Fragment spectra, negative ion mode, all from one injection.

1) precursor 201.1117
139.1111 | 76.4% C9H15O- (CH2O3 lost) / 183.1012 | 33.5% C10H15O3- (H2O lost) / 201.1117 | 100.0% C10H17O4- precursor
Annotation?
C10H17O4-; most likely C10H18O4 as [M-H]-. No structure assigned. Likely class: Fatty Acyls. Observed at 1.5 min. CE 30.

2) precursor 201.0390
87.0070 | 58.9% C3H3O3- (C5H6O3 lost) / 108.1258 | 3.5% / 113.0227 | 27.5% C5H5O3- (C3H4O3 lost) / 113.0592 | 17.8% C6H9O2- (C2O4 lost) / 139.0385 | 100.0% C7H7O3- (CH2O3 lost) / 183.0288 | 4.8% C8H7O5- (H2O lost)
201.0387 | 27.5% C8H9O6- precursor
Annotation?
Ion formula C8H9O6-; adduct and structure open. Observed at 1.6 min. CE 30.

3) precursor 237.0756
83.0486 | 3.0% / 83.9572 | 2.3% / 109.0284 | 12.5% C6H5O2- (C6H8O3 lost) / 135.0434 | 100.0% C8H7O2- (C4H6O3 lost) / 175.0754 | 13.0% C11H11O2- (CH2O3 lost) / 177.0549 | 2.8%
193.0492 | 2.6% / 193.0857 | 3.8% / 221.9437 | 2.2% / 237.0754 | 16.3% C12H13O5- precursor
Best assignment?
C12H13O5-; most likely C12H14O5 as [M-H]-. No structure assigned. Observed at 2.0 min. CE 30.

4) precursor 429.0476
96.9584 | 2.7% / 134.0355 | 5.6% / 137.0227 | 2.3% / 149.0592 | 5.0% C9H9O2- / 155.0332 | 3.2% / 160.0149 | 4.3%
173.0439 | 7.6% C7H9O5- / 175.0384 | 59.0% C10H7O3- / 193.0491 | 43.9% C10H9O4- / 334.0675 | 3.1% / 349.0912 | 100.0% C17H17O8- (SO3 lost) / 429.0477 | 37.8% C17H17O11S- precursor
Annotation?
C17H17O11S-; most likely C17H18O11S as [M-H]-. No structure assigned. Likely class: Cinnamic acids and derivatives. Observed at 1.5 min. CE 30.
Ranked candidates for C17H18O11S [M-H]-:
  COc1cc(C=CC(=O)OC2CC3(O)CC(OC3=O)C2O)ccc1OS(=O)(=O)O (in silico), p=13%
  COc1cc(C=CC(=O)OC2C(O)CC3(O)CC2OC3=O)ccc1OS(=O)(=O)O (in silico), p=4%
  COc1cc(C=CC(=O)OC2CC(C(=O)O)=CC(O)C2OS(=O)(=O)O)ccc1O (in silico), p=3%
  none of these, p=80%

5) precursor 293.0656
83.0124 | 4.0% C4H3O2- / 96.9584 | 4.4% / 121.0278 | 16.7% C7H5O2- (C7H8O5 lost) / 143.0335 | 3.5% C6H7O4- (C8H6O3 lost) / 149.0222 | 6.6% C8H5O3- (C6H8O4 lost) / 165.0549 | 5.2% C9H9O3- (C5H4O4 lost)
177.0186 | 7.1% C9H5O4- (C5H8O3 lost) / 193.0490 | 38.8% C10H9O4- (C4H4O3 lost) / 205.0499 | 4.7% C11H9O4- (C3H4O3 lost) / 205.0860 | 4.8% C12H13O3- (C2O4 lost) / 233.0443 | 15.4% C12H9O5- (C2H4O2 lost) / 293.0656 | 100.0% C14H13O7- precursor
What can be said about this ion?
Ion formula C14H13O7-; adduct and structure open. Observed at 1.9 min. CE 30.

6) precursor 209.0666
123.0544 | 1.0% C6H7N2O- (C2H2N2O2 lost) / 124.0495 | 3.1% C5H6N3O- (C3H3NO2 lost) / 137.0213 | 4.1% C5H3N3O2-• / 137.0596 | 1.1% / 165.0550 | 1.2% / 181.0481 | 0.9%
188.7770 | 0.9% / 194.0432 | 22.9% C7H6N4O3-• / 209.0663 | 100.0% C8H9N4O3- precursor
Best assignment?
Ion formula C8H9N4O3-; adduct and structure open. Likely class: Imidazopyrimidines. Observed at 2.0 min. CE 30.

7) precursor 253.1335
82.9467 | 1.0% / 96.8639 | 1.1% / 96.8713 | 0.9% / 134.0591 | 1.9% C8H8NO- (C8H9N lost) / 145.8513 | 0.9% / 163.0972 | 1.0%
204.1941 | 1.6% / 218.2387 | 1.0% / 223.0863 | 4.3% C14H11N2O- (C2H6 lost) / 224.0933 | 2.2% C14H12N2O-• / 237.1015 | 2.3% C15H13N2O- (CH4 lost) / 238.1098 | 5.4% C15H14N2O-•
253.1332 | 100.0% C16H17N2O- precursor
What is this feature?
Ion formula C16H17N2O-; adduct and structure open. Observed at 1.6 min. CE 30.

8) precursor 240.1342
127.0497 | 4.1% C5H7N2O2- (C6H11NO lost) / 160.0386 | 2.2% / 165.0527 | 4.0% / 222.1235 | 100.0% C11H16N3O2- (H2O lost) / 222.1489 | 2.1% / 240.1343 | 39.4% C11H18N3O3- precursor
Identity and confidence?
C11H18N3O3-; most likely C11H19N3O3 as [M-H]-. No structure assigned. Likely class: Carboxylic acids and derivatives. Observed at 2.8 min. CE 30.
Ranked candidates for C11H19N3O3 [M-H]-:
  CC(C)CC1NC(=O)C(CCC(N)=O)NC1=O, p=16%
  3-(5-butan-2-yl-3,6-dioxopiperazin-2-yl)propanamide, CCC(C)C1NC(=O)C(CCC(N)=O)NC1=O (in silico), p=3%
  none of these, p=81%

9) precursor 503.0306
96.9585 | 2.7% / 151.0387 | 2.9% / 283.0966 | 19.0% / 313.1066 | 9.3% C18H17O5- (CH2O7S2 lost) / 343.1173 | 15.9% / 423.0204 | 2.0%
423.0734 | 100.0% C19H19O9S- (SO3 lost)
Identity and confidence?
C19H19O12S2-; most likely C19H20O12S2 as [M-H]-. No structure assigned. Observed at 2.2 min. CE 30.
Ranked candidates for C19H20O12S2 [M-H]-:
  COc1cc(C2OCC3C(c4ccc(OS(=O)(=O)O)c(O)c4)OCC23)ccc1OS(=O)(=O)O (in silico), p=7%
  COc1cc(C2OCC3C(c4ccc(O)c(OS(=O)(=O)O)c4)OCC23)ccc1OS(=O)(=O)O (in silico), p=6%
  COc1cc(C2OCC3C(c4ccc(OS(=O)(=O)O)c(OS(=O)(=O)O)c4)OCC23)ccc1O (in silico), p=3%
  none of these, p=84%

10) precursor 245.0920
58.0282 | 7.1% / 70.0281 | 8.4% / 74.0231 | 79.2% C2H4NO2- glycinate / 98.0232 | 10.1% C4H4NO2- (C9H9NO lost) / 116.0340 | 33.3% C4H6NO3- (*C(N=C(C)O)C(=O)O) / 116.0490 | 10.8% C8H6N- (*c1c[nH]c2ccccc12)
159.0906 | 6.2% C10H11N2- (C3H2O3 lost) / 203.0815 | 100.0% C11H11N2O2- (C2H2O lost) / 239.0830 | 5.0% / 245.0918 | 75.2% C13H13N2O3- precursor
What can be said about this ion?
C13H14N2O3, seen as [M-H]-. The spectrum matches N-Acetyltryptophan, OC(C)=NC(Cc1c[nH]c2ccccc12)C(=O)O (MSI level 2). Belongs to Organic acids and derivatives > Carboxylic acids and derivatives. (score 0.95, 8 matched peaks). Observed at 2.9 min. CE 30.

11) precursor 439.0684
79.9557 | 15.2% / 96.9583 | 2.8% HO4S- / 97.0274 | 1.5% / 124.0148 | 16.9% C6H4O3-• / 125.0229 | 4.5% C6H5O3- / 139.0384 | 18.5% C7H7O3-
147.0432 | 4.1% C9H7O2- / 175.0742 | 2.6% C11H11O2- / 189.0539 | 8.6% C11H9O3- / 216.9798 | 4.0% C7H5O6S- / 219.0646 | 10.1% C12H11O4- / 299.0218 | 6.5% C12H11O7S- (C7H8O3 lost)
359.1122 | 64.2% C19H19O7- (SO3 lost) / 439.0680 | 100.0% C19H19O10S- precursor
Annotation?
Ion formula C19H19O10S-; adduct and structure open. Another ion of the same compound would help confirm this. Observed at 1.5 min. CE 30.

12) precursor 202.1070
88.0387 | 2.2% C3H6NO2- (C6H10O2 lost) / 114.0909 | 3.5% C6H12NO- (C3H4O3 lost) / 130.0855 | 19.5% C6H12NO2- (C3H4O2 lost) / 158.1168 | 29.1% C8H16NO2- (CO2 lost) / 202.1070 | 100.0% C9H16NO4- precursor
Identity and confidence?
C9H16NO4-; most likely C9H17NO4 as [M-H]-. No structure assigned. Likely class: Carboxylic acids and derivatives. Observed at 2.6 min. CE 30.
Ranked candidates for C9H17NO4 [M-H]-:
  N-Lactoyl-leucine (N-Lac-Leu), CC(C)CC(NC(=O)C(C)O)C(=O)O, p=24%
  N-Lactoyl-isoleucine (N-Lac-Ile), CCC(C)C(NC(=O)C(C)O)C(=O)O (in silico), p=4%
  none of these, p=72%

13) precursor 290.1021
127.0390 | 2.1% / 136.0756 | 3.3% / 147.0310 | 7.1% / 162.0544 | 100.0% C9H8NO2- (C6H8O3 lost) / 176.0702 | 13.0% C10H10NO2- (C5H6O3 lost) / 188.0706 | 2.9%
197.8058 | 8.7% / 204.1011 | 11.8% C12H14NO2- (C3H2O3 lost) / 230.0813 | 8.7% C13H12NO3- (C2H4O2 lost) / 248.0917 | 61.1% C13H14NO4- (C2H2O lost) / 290.1023 | 41.0% C15H16NO5- precursor
Best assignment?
C15H16NO5-; most likely C15H17NO5 as [M-H]-. No structure assigned. Observed at 1.5 min. CE 30.

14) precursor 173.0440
59.0123 | 3.2% C2H3O2- (C5H6O3 lost) / 60.9916 | 5.3% / 67.0173 | 24.6% / 69.0331 | 3.4% C4H5O- (C3H4O4 lost) / 71.0124 | 6.7% C3H3O2- (C4H6O3 lost) / 93.0329 | 100.0% C6H5O- (CH4O4 lost)
111.0435 | 15.1% C6H7O2- (CH2O3 lost) / 173.0441 | 14.9% C7H9O5- precursor
Best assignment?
Level 3: C7H10O5 | [M-H]- | shikimic acid or isomer | O=C(O)C1=CC(O)C(O)C(O)C1. Class: Organic oxygen compounds > Organooxygen compounds. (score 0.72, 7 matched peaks). Observed at 2.0 min. CE 30.

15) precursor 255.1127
97.0281 | 1.3% / 134.0594 | 3.7% C8H8NO- (C7H7NO lost) / 146.0596 | 4.1% C9H8NO- (C6H7NO lost) / 159.0549 | 1.9% / 175.0229 | 7.5% / 197.0836 | 11.1% C13H11NO-•
211.0605 | 1.4% / 212.1068 | 48.3% C14H14NO- (HNCO lost) / 225.0665 | 8.2% / 226.0734 | 11.3% C13H10N2O2-• / 227.1174 | 4.7% C14H15N2O- (CO lost) / 239.0806 | 1.8%
240.0891 | 52.9% C14H12N2O2-• / 240.1195 | 1.5% / 255.1128 | 100.0% C15H15N2O2- precursor
What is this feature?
Ion formula C15H15N2O2-; adduct and structure open. Observed at 1.5 min. CE 30.

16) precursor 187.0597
59.0122 | 26.7% / 71.0485 | 19.5% / 73.0278 | 51.6% / 73.9783 | 3.7% / 83.0482 | 4.4% / 97.0503 | 4.5%
97.0586 | 3.7% / 99.9241 | 10.0% / 115.0383 | 50.8% C5H7O3- (C3H4O2 lost) / 120.1379 | 4.5% / 125.0591 | 49.2% C7H9O2- (CH2O3 lost) / 125.0956 | 6.2%
143.0696 | 96.4% C7H11O3- (CO2 lost) / 146.8997 | 4.3% / 165.0925 | 4.0% / 169.0481 | 29.8% C8H9O4- (H2O lost) / 187.0596 | 100.0% C8H11O5- precursor
Annotation?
C8H11O5-; most likely C8H12O5 as [M-H]-. No structure assigned. Observed at 2.7 min. CE 30.

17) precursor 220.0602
69.0329 | 12.2% / 94.0281 | 12.5% C5H4NO- (C6H6O3 lost) / 120.0438 | 100.0% C7H6NO- (C4H4O3 lost) / 146.0231 | 2.7% / 161.0466 | 2.1% / 176.0700 | 29.0% C10H10NO2- (CO2 lost)
220.0605 | 15.0% C11H10NO4- precursor
Best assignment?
Best ion formula, uncertain: C11H10NO4-. Observed at 1.9 min. CE 30.

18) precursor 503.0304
79.9556 | 2.6% / 96.9584 | 3.3% / 137.0227 | 2.4% / 151.0383 | 4.2% C8H7O3- / 283.0962 | 15.8% C17H15O4- / 313.1066 | 9.6% C18H17O5- (CH2O7S2 lost)
343.1169 | 14.1% / 423.0736 | 100.0% C19H19O9S- (SO3 lost)
What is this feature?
C19H19O12S2-; most likely C19H20O12S2 as [M-H]-. No structure assigned. Observed at 1.5 min. CE 30.
Ranked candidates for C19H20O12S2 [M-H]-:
  COc1cc(C2OCC3C(c4ccc(OS(=O)(=O)O)c(O)c4)OCC23)ccc1OS(=O)(=O)O (in silico), p=7%
  COc1cc(C2OCC3C(c4ccc(O)c(OS(=O)(=O)O)c4)OCC23)ccc1OS(=O)(=O)O (in silico), p=6%
  COc1cc(C2OCC3C(c4ccc(OS(=O)(=O)O)c(OS(=O)(=O)O)c4)OCC23)ccc1O (in silico), p=3%
  none of these, p=84%

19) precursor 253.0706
56.0611 | 3.2% / 63.8973 | 2.9% / 96.9591 | 3.1% / 127.0389 | 5.5% C6H7O3- (C6H6O3 lost) / 137.0236 | 3.8% C7H5O3- (C5H8O3 lost) / 137.0595 | 4.6% C8H9O2- (C4H4O4 lost)
139.0389 | 3.7% C7H7O3- (C5H6O3 lost) / 153.0544 | 6.2% C8H9O3- (C4H4O3 lost) / 181.0504 | 3.4% / 209.0811 | 7.3% C11H13O4- (CO2 lost) / 253.0707 | 100.0% C12H13O6- precursor
Annotation?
Best ion formula, uncertain: C12H13O6-. Observed at 2.4 min. CE 30.

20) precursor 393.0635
83.0121 | 4.4% C4H3O2- / 121.0277 | 2.2% / 123.0429 | 2.5% / 191.0695 | 2.4% / 269.1169 | 6.8% C17H17O3- (CO5S lost) / 313.1068 | 100.0% C18H17O5- (SO3 lost)
393.0633 | 70.5% C18H17O8S- precursor
What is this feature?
C18H17O8S-; most likely C18H18O8S as [M-H]-. No structure assigned. Observed at 1.5 min. CE 30.

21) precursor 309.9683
79.9557 | 3.5% / 150.0543 | 55.9% C8H8NO2- (O6S2 lost) / 230.0115 | 100.0% C8H8NO5S- (SO3 lost)
Best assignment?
C8H8NO8S2-; most likely C8H9NO8S2 as [M-H]-. No structure assigned. Observed at 1.5 min. CE 30.

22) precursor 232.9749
96.9585 | 4.6% HO4S- (C7H4O3 lost) / 109.0279 | 14.5% C6H5O2- (CO5S lost) / 153.0176 | 100.0% C7H5O4- (SO3 lost) / 188.9856 | 2.3% / 232.9745 | 18.4% C7H5O7S- precursor
What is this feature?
C7H5O7S-; most likely C7H6O7S as [M-H]-. No structure assigned. Likely class: Organic sulfuric acids and derivatives. Observed at 2.8 min. CE 30.
Ranked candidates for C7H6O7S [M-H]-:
  3,5-Dihydroxybenzoic acid sulfate, O=C(O)c1cc(O)cc(OS(=O)(=O)O)c1, p=37%
  4-Hydroxy-3-(sulfooxy)benzoic acid, O=C(O)c1ccc(O)c(OS(=O)(=O)O)c1, p=5%
  O=C(O)c1ccc(OS(=O)(=O)O)c(O)c1, p=4%
  none of these, p=54%

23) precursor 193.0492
83.0121 | 3.2% C4H3O2- (C6H6O2 lost) / 137.0591 | 1.7% C8H9O2- (C2O2 lost) / 149.0594 | 2.2% C9H9O2- (CO2 lost) / 151.0383 | 0.5% C8H7O3- (C2H2O lost) / 165.0542 | 2.4% C9H9O3- (CO lost) / 175.0388 | 4.8% C10H7O3- (H2O lost)
193.0491 | 100.0% C10H9O4- precursor
Identity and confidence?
C10H9O4-; most likely C10H10O4 as [M-H]-. No structure assigned. Observed at 2.8 min. CE 30.

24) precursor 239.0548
59.0123 | 5.7% C2H3O2- (C9H8O4 lost) / 109.0644 | 10.2% C7H9O- (C4H2O5 lost) / 123.0446 | 2.9% C7H7O2- (C4H4O4 lost) / 125.0231 | 3.6% C6H5O3- (C5H6O3 lost) / 133.0643 | 3.1% C9H9O- (C2H2O5 lost) / 135.0438 | 5.1% C8H7O2- (C3H4O4 lost)
137.0229 | 12.3% C7H5O3- (C4H6O3 lost) / 151.0747 | 19.1% C9H11O2- (C2O4 lost) / 153.0541 | 24.9% C8H9O3- (C3H2O3 lost) / 159.1020 | 2.7% / 179.0336 | 38.1% C9H7O4- (C2H4O2 lost) / 195.0646 | 5.9% C10H11O4- (CO2 lost)
197.0443 | 60.4% C9H9O5- (C2H2O lost) / 239.0551 | 100.0% C11H11O6- precursor
What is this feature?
Ion formula C11H11O6-; adduct and structure open. Observed at 2.6 min. CE 30.

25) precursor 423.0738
79.9557 | 10.2% / 80.9634 | 2.3% HO3S- / 96.9583 | 6.9% HO4S- / 109.0280 | 1.5% / 123.0435 | 1.1% / 136.0149 | 3.1%
137.0227 | 9.0% C7H5O3- / 147.0436 | 2.7% C9H7O2- / 151.0384 | 26.7% C8H7O3- / 159.0433 | 2.3% C10H7O2- / 173.0593 | 1.5% / 175.0745 | 1.2%
177.0543 | 1.7% / 189.0533 | 1.4% / 191.0700 | 1.5% / 203.0701 | 1.2% / 268.0725 | 2.2% / 282.0885 | 6.6% C17H14O4-•
283.0963 | 32.7% C17H15O4- (C2H4O5S lost) / 313.1069 | 13.0% C18H17O5- (CH2O4S lost) / 343.1170 | 53.4% C19H19O6- (SO3 lost) / 423.0736 | 100.0% C19H19O9S- precursor
Best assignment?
Ion formula C19H19O9S-; adduct and structure open. Observed at 1.5 min. CE 30.

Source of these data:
Species: Homo sapiens
Mass spectrometer: Thermo Q Exactive Plus Orbitrap
Sample: method: HILIC, negative mode; material: jejunum lumen supernatant; time: time point 10; factor: Time point 10
Dataset: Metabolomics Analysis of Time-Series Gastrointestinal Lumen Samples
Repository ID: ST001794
